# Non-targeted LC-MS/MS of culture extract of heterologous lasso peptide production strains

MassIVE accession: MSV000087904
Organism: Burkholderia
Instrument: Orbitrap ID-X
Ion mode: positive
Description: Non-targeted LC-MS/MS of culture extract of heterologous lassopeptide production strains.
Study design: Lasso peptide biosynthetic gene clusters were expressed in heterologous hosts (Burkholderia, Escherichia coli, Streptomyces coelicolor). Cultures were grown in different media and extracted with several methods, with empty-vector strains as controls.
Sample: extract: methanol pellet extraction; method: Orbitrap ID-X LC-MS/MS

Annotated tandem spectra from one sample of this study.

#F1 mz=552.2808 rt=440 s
- '98.0599': 100 (C5H8NO+)
- '99.0439': 27 (C5H7O2+)
- '124.0755': 53 (C7H10NO+)
- '150.0912': 29 (C9H12NO+)
- '154.0862': 27 (C8H12NO2+)
- '208.1332': 36 (C12H18NO2+)
- '223.1568': 77 (C13H21NO2+•)
- '252.1594': 91 (C14H22NO3+)
- '350.1960': 38 (C19H28NO5+)
- '492.2584': 71 (C26H38NO8+ loss of C2H4O2)
What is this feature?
Ion formula C28H42NO10+; adduct and structure open.

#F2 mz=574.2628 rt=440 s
- '202.1205': 35 (C11H17NNaO+)
- '206.0792': 78 (C9H13NNaO3+)
- '220.0949': 8 (C10H15NNaO3+)
- '245.1396': 10
- '246.1472': 100 (C13H21NNaO2+)
- '262.1429': 12 (C15H20NO3+)
- '275.0904': 41 (C15H15O5+)
- '305.1620': 7
- '334.1634': 29
- '574.2655': 30 (precursor)
Which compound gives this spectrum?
Ion formula C28H41NNaO10+; adduct and structure open. This ion alone may not settle the call.

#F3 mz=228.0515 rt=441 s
- '55.9343': 10
- '57.0697': 6 (C4H9+)
- '72.0442': 32 (C3H6NO+)
- '76.0214': 100 (C2H6NS+)
- '86.0599': 7 (C4H8NO+)
- '86.0965': 10
- '88.0214': 87 (C3H6NS+)
- '104.0163': 28 (C3H6NOS+)
- '119.9935': 39 (C3H6NS2+)
- '228.0519': 24 (precursor)
Identity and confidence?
Likely formula C10H13NOS2 ([M+H]+, ion C10H14NOS2+).
